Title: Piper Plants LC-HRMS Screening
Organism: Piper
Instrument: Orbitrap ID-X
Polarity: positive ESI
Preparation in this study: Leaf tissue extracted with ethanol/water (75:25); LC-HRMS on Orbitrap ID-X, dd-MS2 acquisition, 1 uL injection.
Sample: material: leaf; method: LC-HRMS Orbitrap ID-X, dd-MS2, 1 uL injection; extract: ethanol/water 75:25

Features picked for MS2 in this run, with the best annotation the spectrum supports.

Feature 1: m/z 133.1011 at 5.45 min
55.0540 (7, C4H7+), 79.0539 (24, C6H7+), 91.0539 (54, C7H7+), 93.0697 (13, C7H9+), 95.0488 (13), 103.0540 (10, C8H7+), 105.0696 (100, C8H9+), 111.9508 (3), 115.0537 (16), 117.0695 (17, C9H9+), 117.9598 (5), 118.0776 (15, C9H10+•), 131.0849 (6), 133.1010 (41, C10H13+ precursor)
What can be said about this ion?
The ion is C10H13+. May be an in-source fragment.

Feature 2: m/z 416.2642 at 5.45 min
88.0585 (5), 107.0849 (7, C8H11+), 120.9326 (5), 133.1010 (100, C10H13+), 135.1163 (7, C10H15+), 137.0958 (66, C9H13O+), 149.1324 (9, C11H17+), 173.1329 (8, C13H17+), 191.1431 (18, C13H19O+), 195.1131 (5)
Identity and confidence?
C21H38NO7+; most likely C21H34O7 as [M+NH4]+. No structure assigned.

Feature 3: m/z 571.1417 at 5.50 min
85.0279 (6, C4H5O2+), 137.0595 (3), 155.0309 (16, C5H8NaO4+), 169.0467 (6, C6H10NaO4+), 271.0601 (42, C15H11O5+), 293.0423 (83, C15H10NaO5+), 301.0895 (100, C11H18NaO8+), 302.0231 (8), 350.9968 (4), 374.9987 (15), 407.0749 (4), 425.0836 (14, C20H18NaO9+), 571.1425 (21, C26H28NaO13+ precursor)
Annotation?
C26H28NaO13+; most likely C26H28O13 as [M+Na]+. No structure assigned.

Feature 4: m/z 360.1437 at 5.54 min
91.0541 (11, C7H7+), 119.0489 (28, C8H7O+), 137.0597 (21, C8H9O2+), 147.0440 (43, C9H7O2+), 175.0390 (100, C10H7O3+), 207.0653 (58, C11H11O4+)
Which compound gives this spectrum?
The ion is C19H22NO6+.

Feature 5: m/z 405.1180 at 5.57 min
121.0279 (8, C7H5O2+), 147.0437 (56, C9H7O2+), 153.0177 (56, C7H5O4+), 165.0178 (18, C8H5O4+), 183.0284 (21, C8H7O5+), 191.0332 (13, C10H7O4+), 195.0284 (43, C9H7O5+), 203.0340 (12, C11H7O4+), 207.0283 (9, C10H7O5+), 219.0288 (65, C11H7O5+), 231.0288 (54, C12H7O5+), 249.0394 (77, C12H9O6+), 273.0759 (100, C15H13O5+), 285.0768 (8)
Which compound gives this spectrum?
C20H21O9+; most likely C20H20O9 as [M+H]+. No structure assigned. Likely class: Flavonoids.

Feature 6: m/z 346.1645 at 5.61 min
105.0698 (22, C8H9+), 115.0542 (6, C9H7+), 133.0648 (39, C9H9O+), 137.0599 (8, C8H9O2+), 143.0490 (6, C10H7O+), 157.0649 (6, C11H9O+), 161.0598 (65, C10H9O2+), 163.0755 (6, C10H11O2+), 167.0704 (19, C9H11O3+), 175.0755 (22, C11H11O2+), 178.0625 (13, C10H10O3+•), 181.0862 (6, C10H13O3+), 193.0860 (68, C11H13O3+), 194.0938 (100, C11H14O3+•)
Best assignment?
The ion is C19H24NO5+.

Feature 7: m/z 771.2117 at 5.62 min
145.0282 (18, C9H5O2+), 177.0546 (100, C10H9O3+), 271.0607 (22, C15H11O5+), 307.0606 (4, C18H11O5+), 325.0712 (27, C18H13O6+), 337.0714 (18, C19H13O6+), 355.0817 (11, C19H15O7+), 379.0824 (22), 391.0811 (6, C22H15O7+), 403.0826 (11), 409.0947 (4), 421.0930 (8), 439.1038 (6), 457.1115 (5, C23H21O10+)
What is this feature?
The ion is C37H39O18+.

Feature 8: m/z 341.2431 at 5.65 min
67.0540 (3), 97.1009 (3), 109.1010 (11, C8H13+), 125.0959 (3), 137.0960 (4, C9H13O+), 153.1385 (3), 154.1225 (100, C9H16NO+), 171.1493 (20, C9H19N2O+)
Identity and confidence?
C18H33N2O4+; most likely C18H32N2O4 as [M+H]+. No structure assigned.

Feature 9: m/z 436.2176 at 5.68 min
69.0332 (13, C4H5O+), 81.0332 (9, C5H5O+), 81.0695 (20, C6H9+), 85.0281 (39, C4H5O2+), 87.0074 (19), 93.0696 (28, C7H9+), 97.0281 (30, C5H5O2+), 105.0180 (19), 107.0852 (24, C8H11+), 109.0281 (12, C6H5O2+), 127.0388 (24, C6H7O3+), 135.1167 (58, C10H15+), 153.1273 (100, C10H17O+), 159.0287 (8, C6H7O5+)
Which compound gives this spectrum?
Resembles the [M+NH4]+ spectrum of 2-[(2E)-4-hydroxy-3,7-dimethylocta-2,6-dienoxy]-6-(hydroxymethyl)oxane-3,4,5-triol (CC(C)=CCC(O)C(C)=CCOC1OC(CO)C(O)C(O)C1O, m/z 350.2173); the precursor differs by +C3H2O3. Formula C19H30O10, [M+NH4]+. The scaffold is a hypothesis.

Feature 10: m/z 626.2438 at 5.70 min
85.0280 (6, C4H5O2+), 127.0387 (4), 137.0594 (4), 189.0909 (11, C12H13O2+), 201.0900 (4), 203.1063 (8, C13H15O2+), 219.1016 (100, C13H15O3+), 291.1232 (10, C16H19O5+)
Best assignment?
C29H40NO14+; most likely C29H36O14 as [M+NH4]+. No structure assigned. Likely class: Lignan glycosides.

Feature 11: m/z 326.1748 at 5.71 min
88.0754 (17, C4H10NO+), 111.9479 (5), 139.8153 (4), 180.1552 (5), 186.2190 (4), 222.1059 (8), 232.0889 (40, C17H12O+•), 234.1042 (5), 248.0838 (70), 250.1002 (8), 253.1225 (13, C17H17O2+), 263.1070 (100, C18H15O2+), 281.1178 (10, C18H17O3+), 308.1645 (10, C20H22NO2+)
Which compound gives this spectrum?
The ion is C20H24NO3+.

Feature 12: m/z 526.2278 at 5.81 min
131.0492 (4, C9H7O+), 151.0753 (5, C9H11O2+), 161.0598 (7, C10H9O2+), 163.0753 (25, C10H11O2+), 167.0702 (100, C9H11O3+), 179.0702 (3), 181.0858 (6, C10H13O3+), 187.0752 (4), 193.0858 (33, C11H13O3+), 201.0905 (3), 219.1019 (4, C13H15O3+), 233.1174 (5, C14H17O3+), 323.1272 (3), 355.1528 (4)
Annotation?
C25H36NO11+; most likely C25H32O11 as [M+NH4]+. No structure assigned. Likely class: Dibenzylbutane lignans.

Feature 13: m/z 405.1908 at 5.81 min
107.0489 (6, C7H7O+), 131.0491 (7, C9H7O+), 133.0646 (7, C9H9O+), 151.0752 (4), 161.0596 (10, C10H9O2+), 163.0752 (14, C10H11O2+), 167.0703 (100, C9H11O3+), 181.0859 (5, C10H13O3+), 193.0860 (14, C11H13O3+)
Which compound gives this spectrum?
The ion is C22H29O7+.

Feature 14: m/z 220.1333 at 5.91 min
55.0541 (79, C4H7+), 83.0490 (34, C5H7O+), 91.0540 (10, C7H7+), 93.0697 (25, C7H9+), 95.0491 (5), 103.0541 (10, C8H7+), 121.0647 (100, C8H9O+)
What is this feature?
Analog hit: a known compound | CCCC=CC(=O)NCCc1ccc(O)cc1 | [M+H]+ | delta -14.0157 | -CH2. Ion C13H18NO2+, neutral C13H17NO2. The link is tentative.

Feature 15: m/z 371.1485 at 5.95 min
101.0591 (8, C5H9O2+), 105.0694 (8, C8H9+), 107.0488 (19, C7H7O+), 129.0696 (8, C10H9+), 133.0646 (12, C9H9O+), 135.0439 (10, C8H7O2+), 137.0593 (11, C8H9O2+), 159.0803 (12, C11H11O+), 161.0593 (15, C10H9O2+), 167.0701 (100, C9H11O3+), 175.0753 (28, C11H11O2+), 187.0754 (20, C12H11O2+), 199.0748 (10, C13H11O2+), 281.1185 (9)
Annotation?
Tentative composition C21H23O6+.

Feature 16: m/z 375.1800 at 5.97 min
119.0486 (6, C8H7O+), 131.0488 (14, C9H7O+), 133.0641 (6, C9H9O+), 137.0595 (100, C8H9O2+), 147.0439 (8, C9H7O2+), 151.0747 (7, C9H11O2+), 163.0752 (27, C10H11O2+), 167.0701 (43, C9H11O3+), 175.0388 (11, C10H7O3+), 175.0756 (6, C11H11O2+), 176.0423 (14), 193.0850 (5, C11H13O3+), 207.0656 (8, C11H11O4+), 208.0683 (8)
Best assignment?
The ion is C21H27O6+.
Chance of each structure: COc1cc(CC(CO)C(CO)Cc2cc(OC)c(O)c(OC)c2)ccc1O as [M+H-H2O]+, p=0.18 | COc1cc(CC2COCC2Cc2cc(OC)c(O)c(OC)c2)ccc1O as [M+H]+ (in silico), p=0.04 | not listed, p=0.78

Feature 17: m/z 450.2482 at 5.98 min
136.0522 (11, C8H8O2+•), 151.0752 (100, C9H11O2+), 172.0882 (9), 174.0667 (8), 177.0914 (19, C11H13O2+), 188.0830 (18, C12H12O2+•), 189.0910 (40, C12H13O2+), 191.1058 (5, C12H15O2+), 201.0909 (36, C13H13O2+), 203.1067 (42, C13H15O2+), 231.1019 (11, C14H15O3+), 320.1390 (6), 339.1606 (6), 351.1580 (6, C22H23O4+)
What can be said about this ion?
C24H36NO7+; most likely C24H32O7 as [M+NH4]+. No structure assigned.
Chance of each structure for C24H32O7 [M+NH4]+: CCOC(c1ccc(OC)c(OC)c1)C1COC(c2ccc(OC)c(OC)c2)C1CO (in silico), p=0.07 | 2,5-bis(3,4-dimethoxyphenyl)-3,4-bis(methoxymethyl)oxolane, COCC1C(c2ccc(OC)c(OC)c2)OC(c2ccc(OC)c(OC)c2)C1COC, p=0.06 | COCC1C(c2ccc(OC)c(OC)c2)c2cc(OC)c(OC)cc2CC1(O)COC, p=0.03 | not listed, p=0.84

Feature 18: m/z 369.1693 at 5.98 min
119.0489 (15, C8H7O+), 136.0518 (16, C8H8O2+•), 147.0439 (19, C9H7O2+), 151.0752 (100, C9H11O2+), 175.0389 (32, C10H7O3+), 188.0831 (17, C12H12O2+•), 189.0908 (9, C12H13O2+), 201.0910 (34, C13H13O2+), 203.1067 (20, C13H15O2+), 207.0653 (24, C11H11O4+), 231.1020 (13, C14H15O3+), 298.1197 (8), 305.1172 (9, C20H17O3+), 324.1364 (7)
Which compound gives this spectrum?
The ion is C22H25O5+.

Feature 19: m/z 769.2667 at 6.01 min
167.0316 (4, C6H8NaO4+), 185.0417 (27, C6H10NaO5+), 201.0364 (13, C6H10NaO6+), 203.0521 (22, C6H12NaO6+), 365.1197 (12, C16H22NaO8+), 381.1154 (34, C16H22NaO9+), 395.1107 (8), 410.1334 (53, C21H23NaO7+•), 411.1409 (6, C21H24NaO7+), 487.1562 (4, C23H28NaO10+), 505.1667 (14, C23H30NaO11+), 535.1776 (4, C24H32NaO12+), 585.1950 (9), 769.2656 (100, C37H46NaO16+ precursor)
What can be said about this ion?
C37H46NaO16+; most likely C37H46O16 as [M+Na]+. No structure assigned.

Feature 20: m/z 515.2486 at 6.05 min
81.0696 (5, C6H9+), 85.0281 (17, C4H5O2+), 97.0277 (5, C5H5O2+), 99.0436 (5, C5H7O2+), 103.0387 (12, C4H7O3+), 107.0854 (19, C8H11+), 121.1010 (6, C9H13+), 127.0387 (21, C6H7O3+), 133.1010 (100, C10H13+), 135.0800 (9, C9H11O+), 137.0961 (60, C9H13O+), 149.1321 (9, C11H17+), 173.1321 (7, C13H17+), 191.1430 (89, C13H19O+)
What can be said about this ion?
The ion is C25H39O11+.

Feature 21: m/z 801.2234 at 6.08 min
119.0488 (3), 147.0439 (11, C9H7O2+), 175.0389 (33, C10H7O3+), 177.0544 (6, C10H9O3+), 207.0650 (100, C11H11O4+), 311.0549 (4), 329.0652 (80, C17H13O7+), 353.0648 (3), 431.0966 (5, C21H19O10+)
Which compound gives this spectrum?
C38H41O19+; most likely C38H40O19 as [M+H]+. No structure assigned.

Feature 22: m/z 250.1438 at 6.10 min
55.0540 (100, C4H7+), 83.0488 (47, C5H7O+), 91.0539 (14, C7H7+), 95.0488 (3), 119.0490 (9, C8H7O+), 151.0753 (22, C9H11O2+)
Identity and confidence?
The ion is C14H20NO3+.

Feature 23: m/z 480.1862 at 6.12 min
135.0802 (25, C9H11O+), 152.1068 (3), 167.0338 (100, C8H7O4+), 318.1343 (17, C17H20NO5+)
Best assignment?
C23H30NO10+; most likely C23H29NO10 as [M+H]+. No structure assigned.

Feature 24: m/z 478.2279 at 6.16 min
69.0332 (19, C4H5O+), 79.0539 (18, C6H7+), 81.0332 (16, C5H5O+), 85.0281 (72, C4H5O2+), 87.0074 (30, C3H3O3+), 93.0695 (20, C7H9+), 97.0282 (24, C5H5O2+), 105.0180 (31, C3H5O4+), 109.0282 (31, C6H5O2+), 125.0596 (18, C7H9O2+), 127.0387 (48, C6H7O3+), 135.1167 (100, C10H15+), 177.1272 (21, C12H17O+), 195.1376 (26, C12H19O2+)
What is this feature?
C21H36NO11+; most likely C21H32O11 as [M+NH4]+. No structure assigned.
Chance of each structure for C21H32O11 [M+NH4]+: CCC=CCC1C(CC(=O)O)CCC1OC1OC(COC(=O)CC(=O)O)C(O)C(O)C1O (in silico), p=0.12 | not listed, p=0.88

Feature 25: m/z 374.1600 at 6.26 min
91.0540 (10, C7H7+), 119.0490 (29, C8H7O+), 147.0439 (42, C9H7O2+), 151.0753 (15, C9H11O2+), 175.0390 (100, C10H7O3+), 207.0651 (75, C11H11O4+)
Identity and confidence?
The ion is C20H24NO6+.

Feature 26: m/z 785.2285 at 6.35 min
119.0491 (3), 147.0441 (7, C9H7O2+), 175.0391 (33, C10H7O3+), 207.0652 (100, C11H11O4+), 295.0606 (4), 313.0708 (82, C17H13O6+), 415.1024 (5, C21H19O9+)
What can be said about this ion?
The ion is C38H41O18+. Likely class: Flavonoids.

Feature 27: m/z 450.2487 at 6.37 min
136.0513 (5), 139.0752 (16, C8H11O2+), 151.0751 (46, C9H11O2+), 167.0703 (34, C9H11O3+), 172.0878 (6), 177.0907 (5, C11H13O2+), 188.0830 (12, C12H12O2+•), 189.0907 (20, C12H13O2+), 203.1065 (100, C13H15O2+), 221.1181 (6)
What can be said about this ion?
C24H36NO7+; most likely C24H32O7 as [M+NH4]+. No structure assigned.
Chance of each structure for C24H32O7 [M+NH4]+: CCOC(c1ccc(OC)c(OC)c1)C1COC(c2ccc(OC)c(OC)c2)C1CO (in silico), p=0.07 | 2,5-bis(3,4-dimethoxyphenyl)-3,4-bis(methoxymethyl)oxolane, COCC1C(c2ccc(OC)c(OC)c2)OC(c2ccc(OC)c(OC)c2)C1COC, p=0.06 | COCC1C(c2ccc(OC)c(OC)c2)c2cc(OC)c(OC)cc2CC1(O)COC, p=0.03 | not listed, p=0.84

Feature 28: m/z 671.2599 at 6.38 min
121.0644 (29, C8H9O+), 217.0495 (30, C12H9O4+), 231.0654 (15, C13H11O4+), 293.0813 (7, C18H13O4+), 309.0756 (15, C18H13O5+), 311.0916 (7, C18H15O5+), 325.1063 (5, C19H17O5+), 328.0935 (8), 337.0702 (100, C19H13O6+), 343.1174 (18, C19H19O6+), 369.0964 (63, C20H17O7+), 380.1135 (5, C21H18NO6+), 397.0912 (4), 506.1797 (9, C28H28NO8+)
What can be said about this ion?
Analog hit: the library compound | COc1cc(C2c3c(cc(OC)c(O)c3OC)C=C(C(=O)NCCc3ccc(O)cc3)C2C(=O)NCCc2ccc(O)cc2)cc(OC)c1O | [M+H]+ | delta -14.0157 | -CH2. Likely C37H38N2O10, observed as [M+H]+. Most simply one CH2 fewer (demethylated form or lower homolog), position undetermined. Treat the relationship as a lead only.

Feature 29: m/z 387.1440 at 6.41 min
81.8953 (5), 119.0323 (5), 137.0596 (100, C8H9O2+), 145.0659 (6), 151.0391 (10, C8H7O3+), 151.0750 (15, C9H11O2+), 167.0702 (27, C9H11O3+), 172.0865 (6), 175.0382 (8, C10H7O3+), 181.0497 (20, C9H9O4+), 189.0928 (7), 191.0706 (10, C11H11O3+), 203.1070 (10, C13H15O2+)
What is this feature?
The ion is C21H23O7+.

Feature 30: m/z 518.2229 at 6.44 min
81.0332 (6, C5H5O+), 85.0282 (78, C4H5O2+), 97.0283 (37, C5H5O2+), 99.0438 (24, C5H7O2+), 103.0388 (52, C4H7O3+), 109.0281 (20, C6H5O2+), 127.0389 (100, C6H7O3+), 145.0495 (21, C6H9O4+), 159.0803 (5, C11H11O+), 163.0754 (14, C10H11O2+), 187.0762 (6), 195.1016 (24, C11H15O3+), 205.0864 (12, C12H13O3+), 207.1026 (7)
Which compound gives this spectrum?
C23H36NO12+; most likely C23H32O12 as [M+NH4]+. No structure assigned.
Chance of each structure for C23H32O12 [M+NH4]+: C=CCc1cc(OC)c(OC2OC(COC(=O)CC(C)(O)CC(=O)O)C(O)C(O)C2O)c(OC)c1 (in silico), p=0.13 | not listed, p=0.87

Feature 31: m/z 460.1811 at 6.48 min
69.0332 (27, C4H5O+), 81.0333 (28, C5H5O+), 85.0282 (92, C4H5O2+), 87.0074 (29, C3H3O3+), 97.0282 (40, C5H5O2+), 99.0438 (21, C5H7O2+), 105.0180 (23, C3H5O4+), 107.0489 (26, C7H7O+), 109.0282 (43, C6H5O2+), 127.0388 (53, C6H7O3+), 159.0287 (29, C6H7O5+), 163.0753 (82, C10H11O2+), 167.0704 (19, C9H11O3+), 195.1016 (100, C11H15O3+)
Which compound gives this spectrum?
C20H30NO11+; most likely C20H26O11 as [M+NH4]+. No structure assigned.
Chance of each structure for C20H26O11 [M+NH4]+: C=CCc1cc(OC)c(OC2OC(COC(=O)CC(=O)O)C(O)C(O)C2O)c(OC)c1 (in silico), p=0.11 | not listed, p=0.89

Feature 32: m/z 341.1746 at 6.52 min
133.0646 (39, C9H9O+), 135.0437 (10, C8H7O2+), 136.0519 (14, C8H8O2+•), 137.0596 (100, C8H9O2+), 147.0802 (9, C10H11O+), 151.0752 (100, C9H11O2+), 154.1224 (59), 163.0753 (30, C10H11O2+), 165.0547 (11, C9H9O3+), 165.0910 (11, C10H13O2+), 171.1487 (9), 177.0909 (34, C11H13O2+), 189.0913 (18, C12H13O2+), 203.1066 (10, C13H15O2+)
Best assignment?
The ion is C21H25O4+.

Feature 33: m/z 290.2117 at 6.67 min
69.0696 (100, C5H9+), 81.0695 (21, C6H9+), 123.0436 (18, C7H7O2+), 131.0488 (24, C9H7O+), 137.0594 (44, C8H9O2+), 145.0648 (14, C10H9O+), 149.0596 (88, C9H9O2+), 151.0750 (21, C9H11O2+), 161.0596 (21, C10H9O2+), 163.0751 (25, C10H11O2+), 175.0756 (31, C11H11O2+), 177.0909 (25, C11H13O2+), 189.0907 (28, C12H13O2+), 205.0497 (20)
What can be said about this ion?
The ion is C18H28NO2+.
